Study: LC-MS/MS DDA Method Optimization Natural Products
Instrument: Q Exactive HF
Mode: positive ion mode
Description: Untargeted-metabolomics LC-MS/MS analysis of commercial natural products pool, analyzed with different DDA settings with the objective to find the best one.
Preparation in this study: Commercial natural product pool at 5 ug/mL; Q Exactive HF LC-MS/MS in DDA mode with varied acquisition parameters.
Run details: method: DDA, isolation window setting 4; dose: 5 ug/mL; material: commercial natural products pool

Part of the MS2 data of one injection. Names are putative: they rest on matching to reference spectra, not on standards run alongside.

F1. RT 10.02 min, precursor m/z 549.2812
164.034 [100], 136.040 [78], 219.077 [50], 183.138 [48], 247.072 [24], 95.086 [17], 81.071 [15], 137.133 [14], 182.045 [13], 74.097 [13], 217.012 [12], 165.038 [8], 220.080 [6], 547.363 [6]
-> Formula C28H40N2O9, ion [M+H]+. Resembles Antimycin A (CCCCCCC1C(=O)OC(C)C(NC(=O)c2cccc(NC=O)c2O)C(=O)OC(C)C1OC(=O)CC(C)C) but not peak for peak; possibly an isomer.
Peaks:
247.072: C12H11N2O4+
219.077: C11H11N2O3+
183.138: C11H19O2+
182.045: C8H8NO4+
164.034: C8H6NO3+
137.133: C10H17+
136.040: C7H6NO2+
95.086: C7H11+
81.071: C6H9+

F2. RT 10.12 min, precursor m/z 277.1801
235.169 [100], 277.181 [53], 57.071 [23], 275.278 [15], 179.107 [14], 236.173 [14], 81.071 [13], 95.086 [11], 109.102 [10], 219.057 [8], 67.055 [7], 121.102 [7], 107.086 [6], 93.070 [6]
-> The ion is C17H25O3+. May be an in-source fragment.
Peaks:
277.181: precursor
235.169: C15H23O2+ (loss of C2H2O)
179.107: C11H15O2+ (loss of C6H10O)
121.102: C9H13+ (loss of C8H12O3)
109.102: C8H13+ (loss of C9H12O3)
107.086: C8H11+ (loss of C9H14O3)
95.086: C7H11+ (loss of C10H14O3)
93.070: C7H9+ (loss of C10H16O3)
81.071: C6H9+ (loss of C11H16O3)
67.055: C5H7+
57.071: C4H9+

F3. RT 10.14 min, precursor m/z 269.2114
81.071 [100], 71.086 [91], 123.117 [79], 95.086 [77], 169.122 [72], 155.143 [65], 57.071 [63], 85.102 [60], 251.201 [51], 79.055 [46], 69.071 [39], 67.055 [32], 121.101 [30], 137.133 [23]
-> The ion is C16H29O3+.
Peaks:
251.201: C16H27O2+ (loss of H2O)
169.122: C10H17O2+ (loss of C6H12O)
155.143: C10H19O+ (loss of C6H10O2)
137.133: C10H17+ (loss of C6H12O3)
123.117: C9H15+ (loss of C7H14O3)
121.101: C9H13+ (loss of C7H16O3)
95.086: C7H11+ (loss of C9H18O3)
85.102: C6H13+ (loss of C10H16O3)
81.071: C6H9+ (loss of C10H20O3)
79.055: C6H7+ (loss of C10H22O3)
71.086: C5H11+ (loss of C11H18O3)
69.071: C5H9+
67.055: C5H7+
57.071: C4H9+

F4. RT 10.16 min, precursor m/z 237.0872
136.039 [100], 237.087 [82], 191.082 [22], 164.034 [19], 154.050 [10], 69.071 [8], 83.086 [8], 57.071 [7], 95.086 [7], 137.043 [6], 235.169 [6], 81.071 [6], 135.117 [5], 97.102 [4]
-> The ion is C11H13N2O4+.
Peaks:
237.087: precursor
191.082: C10H11N2O2+ (loss of CH2O2)
164.034: C8H6NO3+ (loss of C3H7NO)
154.050: C7H8NO3+ (loss of C4H5NO)
136.039: C7H6NO2+ (loss of C4H7NO2)
95.086: C7H11+ (loss of C4H2N2O4)
81.071: C6H9+ (loss of C5H4N2O4)
69.071: C5H9+ (loss of C6H4N2O4)
57.071: C4H9+ (loss of C7H4N2O4)

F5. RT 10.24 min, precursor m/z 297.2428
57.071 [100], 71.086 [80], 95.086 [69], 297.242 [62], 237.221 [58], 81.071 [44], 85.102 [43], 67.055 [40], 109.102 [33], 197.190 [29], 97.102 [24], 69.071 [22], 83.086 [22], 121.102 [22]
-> The ion is C18H33O3+.
Peaks:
297.242: precursor
237.221: C16H29O+ (loss of C2H4O2)
197.190: C13H25O+ (loss of C5H8O2)
121.102: C9H13+ (loss of C9H20O3)
109.102: C8H13+ (loss of C10H20O3)
97.102: C7H13+
95.086: C7H11+
85.102: C6H13+
83.086: C6H11+
81.071: C6H9+
71.086: C5H11+
69.071: C5H9+
67.055: C5H7+
57.071: C4H9+

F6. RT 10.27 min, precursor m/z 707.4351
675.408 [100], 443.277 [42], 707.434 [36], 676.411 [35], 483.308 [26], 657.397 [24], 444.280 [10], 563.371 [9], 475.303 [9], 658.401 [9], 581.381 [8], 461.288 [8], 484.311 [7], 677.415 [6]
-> C37H64NaO11+; most likely C37H64O11 as [M+Na]+. No structure assigned.
Peaks:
707.434: precursor
675.408: C36H60NaO10+ (loss of CH4O)
483.308: C28H44NaO5+
475.303: C26H44NaO6+
461.288: C25H42NaO6+
443.277: C25H40NaO5+
Ranked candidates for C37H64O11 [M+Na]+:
CCC1(C2OC(C3OC(CO)(OC)C(C)CC3C)CC2C)CCC(C2(C)CCC3(CC(O)C(C)C(C(C)C(OC)C(C)C(=O)O)O3)O2)O1: 30%
CCC1(C2OC(C3OC(O)(CO)C(C)CC3C)CC2C)CCC(C2(C)CCC3(CC(O)C(C)C(C(C)C(OC)C(C)C(=O)OC)O3)O2)O1: 10%
CCC1(C2CCC(CC)(C3OC(C4OC(O)(CO)C(C)CC4C)CC3C)O2)CCC2(CC(O)C(C)C(C(C)C(OC)C(C)C(=O)O)O2)O1: 5%
CCC1(C2OC(C3OC(O)(CO)C(C)CC3C)CC2C)CCC(C2(C)CCC3(CC(OC)C(C)C(C(C)C(OC)C(C)C(=O)O)O3)O2)O1: 5%
not listed: 50%

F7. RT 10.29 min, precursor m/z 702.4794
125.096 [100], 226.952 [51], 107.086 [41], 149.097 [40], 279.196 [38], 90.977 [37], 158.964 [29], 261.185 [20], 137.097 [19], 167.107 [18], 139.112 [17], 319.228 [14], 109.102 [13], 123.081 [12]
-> C37H68NO11+; most likely C37H64O11 as [M+NH4]+. No structure assigned. Likely class: Fatty Acyls.
Peaks:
319.228: C20H31O3+
279.196: C17H27O3+
261.185: C17H25O2+
167.107: C10H15O2+
149.097: C10H13O+
139.112: C9H15O+
137.097: C9H13O+
125.096: C8H13O+
123.081: C8H11O+
109.102: C8H13+
107.086: C8H11+
Ranked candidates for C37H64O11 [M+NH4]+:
CCC1(C2OC(C3OC(O)(CO)C(C)CC3C)CC2C)CCC(C2(C)CCC3(CC(O)C(C)C(C(C)C(OC)C(C)C(=O)OC)O3)O2)O1: 12%
CCC1(C2OC(C3OC(CO)(OC)C(C)CC3C)CC2C)CCC(C2(C)CCC3(CC(O)C(C)C(C(C)C(OC)C(C)C(=O)O)O3)O2)O1: 4%
CCC1(C2CCC(CC)(C3OC(C4OC(O)(CO)C(C)CC4C)CC3C)O2)CCC2(CC(O)C(C)C(C(C)C(OC)C(C)C(=O)O)O2)O1: 3%
not listed: 81%

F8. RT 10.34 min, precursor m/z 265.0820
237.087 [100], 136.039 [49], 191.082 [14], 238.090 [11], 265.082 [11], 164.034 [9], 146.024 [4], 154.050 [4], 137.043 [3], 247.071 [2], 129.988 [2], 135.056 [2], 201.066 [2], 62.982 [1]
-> The ion is C12H13N2O5+. May be an in-source fragment.
Peaks:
265.082: precursor
237.087: C11H13N2O4+ (loss of CO)
191.082: C10H11N2O2+ (loss of C2H2O3)
164.034: C8H6NO3+ (loss of C4H7NO2)
136.039: C7H6NO2+ (loss of C5H7NO3)

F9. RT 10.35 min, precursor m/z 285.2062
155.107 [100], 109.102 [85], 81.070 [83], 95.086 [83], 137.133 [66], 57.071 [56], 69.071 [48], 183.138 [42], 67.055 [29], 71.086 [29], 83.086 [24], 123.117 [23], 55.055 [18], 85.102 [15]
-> C16H29O4+; most likely C16H28O4 as [M+H]+. No structure assigned.
Peaks:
183.138: C11H19O2+ (loss of C5H10O2)
155.107: C9H15O2+ (loss of C7H14O2)
137.133: C10H17+ (loss of C6H12O4)
123.117: C9H15+ (loss of C7H14O4)
109.102: C8H13+ (loss of C8H16O4)
95.086: C7H11+ (loss of C9H18O4)
85.102: C6H13+
83.086: C6H11+
81.070: C6H9+
71.086: C5H11+
69.071: C5H9+
67.055: C5H7+
57.071: C4H9+
55.055: C4H7+

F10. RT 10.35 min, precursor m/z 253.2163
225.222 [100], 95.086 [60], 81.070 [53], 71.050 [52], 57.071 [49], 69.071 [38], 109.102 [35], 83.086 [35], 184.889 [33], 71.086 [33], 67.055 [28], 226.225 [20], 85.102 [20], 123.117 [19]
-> The ion is C16H29O2+.
Peaks:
225.222: C15H29O+ (loss of CO)
123.117: C9H15+ (loss of C7H14O2)
109.102: C8H13+ (loss of C8H16O2)
95.086: C7H11+ (loss of C9H18O2)
85.102: C6H13+ (loss of C10H16O2)
83.086: C6H11+ (loss of C10H18O2)
81.070: C6H9+ (loss of C10H20O2)
71.086: C5H11+ (loss of C11H18O2)
71.050: C4H7O+ (loss of C12H22O)
69.071: C5H9+ (loss of C11H20O2)
67.055: C5H7+ (loss of C11H22O2)
57.071: C4H9+ (loss of C12H20O2)

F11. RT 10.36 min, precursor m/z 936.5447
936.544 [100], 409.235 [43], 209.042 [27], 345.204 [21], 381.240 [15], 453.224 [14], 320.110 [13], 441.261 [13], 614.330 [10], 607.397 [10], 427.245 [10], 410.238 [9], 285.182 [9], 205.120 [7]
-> The ion is C51H79NNaO13+. Likely class: Peptidomimetics.
Peaks:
936.544: precursor
614.330: C32H49NNaO9+
607.397: C36H56NaO6+
453.224: C25H34NaO6+
441.261: C25H38NaO5+
427.245: C24H36NaO5+
409.235: C24H34NaO4+
381.240: C23H34NaO3+
345.204: C19H30NaO4+
320.110: C14H19NNaO6+
285.182: C17H26NaO2+
209.042: C8H10NaO5+
205.120: C11H18NaO2+

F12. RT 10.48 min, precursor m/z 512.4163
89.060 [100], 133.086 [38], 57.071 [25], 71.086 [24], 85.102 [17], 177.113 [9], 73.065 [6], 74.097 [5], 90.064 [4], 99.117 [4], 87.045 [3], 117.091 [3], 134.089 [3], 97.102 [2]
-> The ion is C26H58NO8+.
Peaks:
177.113: C8H17O4+
133.086: C6H13O3+
89.060: C4H9O2+
85.102: C6H13+
73.065: C4H9O+
71.086: C5H11+
57.071: C4H9+

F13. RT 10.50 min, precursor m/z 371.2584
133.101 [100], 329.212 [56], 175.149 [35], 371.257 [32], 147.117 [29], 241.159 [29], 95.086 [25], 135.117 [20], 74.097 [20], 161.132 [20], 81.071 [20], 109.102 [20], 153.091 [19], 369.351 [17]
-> The ion is C24H35O3+.
Peaks:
371.257: precursor
329.212: C21H29O3+ (loss of C3H6)
241.159: C17H21O+ (loss of C7H14O2)
175.149: C13H19+ (loss of C11H16O3)
161.132: C12H17+
153.091: C9H13O2+
147.117: C11H15+
135.117: C10H15+
133.101: C10H13+
109.102: C8H13+
95.086: C7H11+
81.071: C6H9+

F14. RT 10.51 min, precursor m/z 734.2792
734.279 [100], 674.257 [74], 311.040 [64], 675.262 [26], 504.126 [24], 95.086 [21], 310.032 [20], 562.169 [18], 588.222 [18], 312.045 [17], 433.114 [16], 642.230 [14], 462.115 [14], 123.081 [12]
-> C37H45NNaO13+; most likely C37H45NO13 as [M+Na]+. No structure assigned.
Peaks:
734.279: precursor
674.257: C35H41NNaO11+ (loss of C2H4O2)
642.230: C31H39NaO13+•
588.222: C31H35NNaO9+ (loss of C6H10O4)
562.169: C28H29NNaO10+ (loss of C9H16O3)
504.126: C25H23NNaO9+
433.114: C21H21O10+
311.040: C13H11O9+
310.032: C14H9NNaO6+
123.081: C8H11O+
95.086: C7H11+
Ranked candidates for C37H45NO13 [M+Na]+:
3-hydroxyrifamycin S, COC1C=COC2(C)Oc3c(C)c(O)c4c(c3C2=O)C(=O)C(=O)C(=C4O)NC(=O)C(C)=CC=CC(C)C(O)C(C)C(O)C(C)C(OC(C)=O)C1C: 9%
Rifamorpholine A, COC1C=COC2(C)Oc3c(C)c(O)c4c5c(c(O)c(O)c4c3C2=O)N=C(O)C(C)(C=CC=C(C)C(O)C(C)C(O)C(C)C(OC(C)=O)C1C)O5: 8%
COC1C=COC2(C)Oc3cc(O)c4c(O)c(c(C=O)c(O)c4c3C2=O)NC(=O)C(C)=CC=CC(C)C(O)C(C)C(O)C(C)C(OC(C)=O)C1C: 4%
not listed: 79%

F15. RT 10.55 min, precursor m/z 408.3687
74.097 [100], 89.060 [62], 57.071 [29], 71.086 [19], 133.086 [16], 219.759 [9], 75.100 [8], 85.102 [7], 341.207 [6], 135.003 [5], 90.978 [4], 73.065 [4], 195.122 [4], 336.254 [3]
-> The ion is C22H50NO5+. Likely class: Organooxygen compounds.
Peaks:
85.102: C6H13+
71.086: C5H11+
57.071: C4H9+

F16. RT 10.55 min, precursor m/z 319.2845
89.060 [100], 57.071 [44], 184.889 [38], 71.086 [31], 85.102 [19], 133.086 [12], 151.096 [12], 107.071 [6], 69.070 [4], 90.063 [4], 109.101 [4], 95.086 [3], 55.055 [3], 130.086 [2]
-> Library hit: Triethylene Glycol Monododecyl Ether; C18H38O4; [M+H]+; CCCCCCCCCCCCOCCOCCOCCO. Chain, branch and double-bond positions are not determined.
Peaks:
151.096: C6H15O4+ (loss of C12H24)
107.071: C4H11O3+
85.102: C6H13+
71.086: C5H11+
57.071: C4H9+

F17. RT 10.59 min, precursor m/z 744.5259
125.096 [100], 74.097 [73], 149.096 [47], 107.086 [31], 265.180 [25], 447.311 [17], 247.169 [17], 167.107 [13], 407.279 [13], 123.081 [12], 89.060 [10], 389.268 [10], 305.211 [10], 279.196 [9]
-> The ion is C40H74NO11+.
Peaks:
407.279: C24H39O5+
305.211: C19H29O3+
279.196: C17H27O3+
265.180: C16H25O3+
247.169: C16H23O2+
167.107: C10H15O2+
149.096: C10H13O+
125.096: C8H13O+
123.081: C8H11O+
107.086: C8H11+

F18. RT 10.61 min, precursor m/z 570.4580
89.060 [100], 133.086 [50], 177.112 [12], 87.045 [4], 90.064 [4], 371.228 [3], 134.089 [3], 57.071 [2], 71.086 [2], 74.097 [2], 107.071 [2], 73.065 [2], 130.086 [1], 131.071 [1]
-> C29H64NO9+; most likely C29H60O9 as [M+NH4]+. No structure assigned.
Peaks:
177.112: C8H17O4+
133.086: C6H13O3+
89.060: C4H9O2+
Ranked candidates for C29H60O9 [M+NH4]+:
CCCCCCCCCCCC(C)OCCOCCOCCOCCOCCOCCOCCOCCO: 26%
CCCCCCCCCCCCCOCCOCCOCCOCCOCCOCCOCCOCCO: 14%
CCCCCCCCCCC(CC)OCCOCCOCCOCCOCCOCCOCCOCCO (in silico): 4%
CCCCCCC(CCCCCC)OCCOCCOCCOCCOCCOCCOCCOCCO (in silico): 3%
not listed: 53%

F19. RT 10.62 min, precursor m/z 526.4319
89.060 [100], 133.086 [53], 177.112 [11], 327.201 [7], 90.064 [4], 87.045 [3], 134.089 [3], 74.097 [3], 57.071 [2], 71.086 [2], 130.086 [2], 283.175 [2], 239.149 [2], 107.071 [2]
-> C27H60NO8+; most likely C27H56O8 as [M+NH4]+. No structure assigned.
Peaks:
327.201: C14H31O8+ (loss of C13H29N)
Ranked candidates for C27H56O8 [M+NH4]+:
CCCCCCCCCCCCCOCCOCCOCCOCCOCCOCCOCCO: 19%
CCCCCCCCCCCC(C)OCCOCCOCCOCCOCCOCCOCCO (in silico): 10%
not listed: 71%

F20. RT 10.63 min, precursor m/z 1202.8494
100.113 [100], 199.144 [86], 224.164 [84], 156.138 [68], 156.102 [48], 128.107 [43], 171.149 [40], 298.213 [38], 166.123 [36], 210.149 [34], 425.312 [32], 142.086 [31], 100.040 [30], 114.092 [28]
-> C62H112N11O12+; most likely C62H111N11O12 as [M+H]+. No structure assigned.
Peaks:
298.213: C15H28N3O3+
224.164: C13H22NO2+
210.149: C12H20NO2+
199.144: C10H19N2O2+
171.149: C9H19N2O+
166.123: C10H16NO+
156.138: C9H18NO+
156.102: C8H14NO2+
142.086: C7H12NO2+
128.107: C7H14NO+
114.092: C6H12NO+
100.113: C6H14N+
100.040: C4H6NO2+
